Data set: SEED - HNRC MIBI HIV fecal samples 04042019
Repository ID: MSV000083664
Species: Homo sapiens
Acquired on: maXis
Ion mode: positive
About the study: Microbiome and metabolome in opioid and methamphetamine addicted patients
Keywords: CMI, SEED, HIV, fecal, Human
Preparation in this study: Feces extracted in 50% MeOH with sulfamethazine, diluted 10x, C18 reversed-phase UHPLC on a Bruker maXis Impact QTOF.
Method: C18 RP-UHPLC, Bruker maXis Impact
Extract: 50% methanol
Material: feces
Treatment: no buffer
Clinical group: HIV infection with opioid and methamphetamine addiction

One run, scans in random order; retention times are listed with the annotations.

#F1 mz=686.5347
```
125.0944:4
131.0842:4
145.1006:18 "C11H13+"
147.1163:9 "C11H15+"
149.1315:9 "C11H17+"
159.1164:4
161.1324:5 "C12H17+"
163.1473:4
185.1312:4 "C14H17+"
193.1211:4
199.1481:9 "C15H19+"
201.1634:8 "C15H21+"
209.1312:5 "C16H17+"
213.1639:7 "C16H21+"
215.1779:9 "C16H23+"
227.1420:12 "C16H19O+"
227.1765:5
229.1579:3
241.1577:4 "C17H21O+"
245.1525:21 "C16H21O2+"
255.1749:5
259.1688:6 "C17H23O2+"
297.2171:3
309.2568:100 "C23H33+"
310.2605:22
319.2424:14
320.2477:5
337.2515:57 "C24H33O+"
338.2555:16
355.2624:91 "C24H35O2+"
356.2666:25
412.2858:18
413.2889:7
430.2944:47 "C26H40NO4+"
431.2978:15
686.5394:4 "C42H72NO6+ precursor"
```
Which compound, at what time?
C42H72NO6+; most likely C42H71NO6 as [M+H]+. No structure assigned. (p = 0.98). Retention time: 9.9 min.
Chance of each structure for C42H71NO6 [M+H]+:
CCCCCCCCCCCCCCCC(=O)OC1CCC2(C)C(CCC3C2CC(=O)C2(C)C(C(C)CCC(=O)NCC(=O)O)CCC32)C1 (in silico) 18%
other 82%

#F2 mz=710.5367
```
109.0998:4 "C8H13+"
125.0951:5 "C8H13O+"
131.0859:4
145.1001:20 "C11H13+"
147.1170:8 "C11H15+"
149.1321:11 "C11H17+"
158.0794:4
159.1173:7
161.1331:4
163.1472:4 "C12H19+"
185.1302:6
199.1477:6 "C15H19+"
201.1630:7 "C15H21+"
209.1314:4
213.1642:5
215.1784:10 "C16H23+"
227.1415:13 "C16H19O+"
227.1781:5 "C17H23+"
228.1464:5
241.1589:4
241.1931:4
245.1531:25 "C16H21O2+"
255.1746:4
259.1697:4
309.2567:100 "C23H33+"
310.2603:19
311.2617:4
319.2424:16 "C24H31+"
337.2514:59 "C24H33O+"
338.2560:16
355.2633:86 "C24H35O2+"
356.2657:21
412.2853:19
413.2887:8
430.2932:51 "C26H40NO4+"
431.2964:14
```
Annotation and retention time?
C44H72NO6+; most likely C44H71NO6 as [M+H]+. No structure assigned. (p = 0.96). Retention time: 9.6 min.
Chance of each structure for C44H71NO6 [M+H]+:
CCCCCC=CCC=CCCCCCCCC(=O)OC1CCC2(C)C(CCC3C2CC(=O)C2(C)C(C(C)CCC(=O)NCC(=O)O)CCC32)C1 (in silico) 21%
other 79%

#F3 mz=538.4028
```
71.0845:7 "C5H11+"
107.0854:7 "C8H11+"
109.1010:12 "C8H13+"
121.1010:11 "C9H13+"
133.1010:16 "C10H13+"
135.1178:12
137.1330:8
142.0256:100 "C2H9NO4P+"
143.0260:7
147.1172:33
149.1338:7
161.1296:22
162.1331:8
175.1473:29 "C13H19+"
184.8885:8
201.1613:12
215.1795:9 "C16H23+"
217.1975:7
243.2111:11
257.2227:9
282.2772:29 "C18H36NO+"
355.0713:10
397.3835:49
398.3883:28
```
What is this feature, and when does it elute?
C31H57NO4P+; most likely C31H56NO4P as [M+H]+. No structure assigned. Likely class: Steroids and steroid derivatives. (p = 0.72). Retention time: 8.8 min.
Chance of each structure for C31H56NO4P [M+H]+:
CCC(CCC(C)C1CCC2C3CC=C4CC(OP(=O)(O)OCCN)CCC4(C)C3CCC12C)C(C)C 30%
other 70%

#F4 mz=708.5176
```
125.0966:1
135.1146:1
145.1003:6 "C11H13+"
147.1161:2 "C11H15+"
149.1304:2
159.1153:1
161.1330:1
163.1470:2 "C12H19+"
193.1198:1
199.1473:2 "C15H19+"
201.1634:1 "C15H21+"
213.1633:2 "C16H21+"
215.1783:3 "C16H23+"
227.1420:4 "C16H19O+"
227.1800:1
229.1578:1 "C16H21O+"
233.1516:1 "C15H21O2+"
241.1585:1 "C17H21O+"
241.1943:1
245.1534:6 "C16H21O2+"
255.1731:1
259.1683:1 "C17H23O2+"
309.2574:25 "C23H33+"
310.2604:4
319.2421:4 "C24H31+"
337.2511:17 "C24H33O+"
338.2556:3
355.2631:27 "C24H35O2+"
356.2663:4
412.2834:6 "C26H38NO3+"
413.2838:1
430.2942:14 "C26H40NO4+"
431.2967:3
452.2796:2
633.4868:1 "C42H65O4+"
708.5180:100 "C42H71NNaO6+ precursor"
```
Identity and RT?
C42H71NNaO6+; most likely C42H71NO6 as [M+Na]+. No structure assigned. Another ion of the same compound would help confirm this. (p = 0.91). Retention time: 9.9 min.

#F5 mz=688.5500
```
76.0382:4
121.1003:4 "C9H13+"
135.1154:5 "C10H15+"
147.1136:6
149.1321:5 "C11H17+"
158.0816:9
159.1161:6 "C12H15+"
161.1308:7 "C12H17+"
175.1465:6 "C13H19+"
177.1292:5
201.1618:7 "C15H21+"
203.1437:4
215.1793:16 "C16H23+"
225.1647:4
229.1560:6
229.1962:8
243.1767:8
243.2039:3
257.1882:4
266.1727:3
297.2182:4 "C21H29O+"
297.2597:4
304.1898:6 "C18H26NO3+"
321.2557:15 "C24H33+"
322.2571:4
339.2686:42 "C24H35O+"
340.2718:12
414.2997:100 "C26H40NO3+"
415.3039:33
416.3067:5
435.2854:14
449.2951:5
604.4933:5 "C37H66NO5+"
685.4332:5
685.5071:4
686.4454:4
```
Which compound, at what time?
C42H74NO6+; most likely C42H73NO6 as [M+H]+. No structure assigned. (p = 0.94). Retention time: 10.2 min.
Chance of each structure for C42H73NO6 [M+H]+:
CCCCCCCCCCCCCCCC(=O)OC1CCC2(C)C(CCC3C2CC(O)C2(C)C(C(C)CCC(=O)NCC(=O)O)CCC32)C1 45%
other 55%

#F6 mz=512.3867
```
109.1004:3 "C8H13+"
121.0997:5 "C9H13+"
123.1166:4 "C9H15+"
128.9502:4
133.1001:6 "C10H13+"
135.1164:13 "C10H15+"
142.0257:100 "C2H9NO4P+"
143.0314:4
147.1167:10 "C11H15+"
161.1315:14 "C12H17+"
175.1483:4 "C13H19+"
189.1639:4 "C14H21+"
193.1932:3
203.1774:4 "C15H23+"
215.1759:4
217.1912:5
243.2090:3 "C18H27+"
245.2267:4 "C18H29+"
256.2628:3
257.2268:4
259.2402:5 "C19H31+"
273.2633:3
369.3510:24 "C27H45+"
370.3586:5
371.3652:3 "C27H47+"
```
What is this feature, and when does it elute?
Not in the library, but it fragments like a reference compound (CC(C)CCCC(C)C1CCC2C3CC=C4CC(OP(=O)(O)OCCN)CCC4(C)C3CCC12C) offset by +2.0157 = +H2. Ion C29H55NO4P+, neutral C29H54NO4P. The formula is firmer than the structure. Retention time: 8.1 min.

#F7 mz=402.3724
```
81.0696:4 "C6H9+"
95.0849:10 "C7H11+"
105.0689:5 "C8H9+"
109.1018:8
111.1157:4 "C8H15+"
121.1001:8 "C9H13+"
123.1138:3
135.1148:9
137.1341:4
145.1028:4
147.1166:15 "C11H15+"
149.1335:8
161.1318:14 "C12H17+"
162.1325:3
163.1468:7 "C12H19+"
175.1463:8 "C13H19+"
189.1618:3 "C14H21+"
191.1790:3 "C14H23+"
193.1948:5 "C14H25+"
201.1630:5 "C15H21+"
203.1771:5 "C15H23+"
215.1813:7
217.1956:4
229.1968:3
243.2062:4
369.3509:13
370.3525:4
384.3575:3
400.3519:4
402.3721:100 "C27H48NO+ precursor"
```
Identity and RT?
Composition C27H48NO+; not identified further. (p = 0.99). Retention time: 10.1 min.

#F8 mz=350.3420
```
69.0697:6 "C5H9+"
83.0864:5
86.0954:10 "C5H12N+"
112.0789:6
350.3419:100 "C23H44NO+ precursor"
```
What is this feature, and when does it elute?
Composition C23H44NO+; not identified further. (p = 0.96). Retention time: 9.5 min.
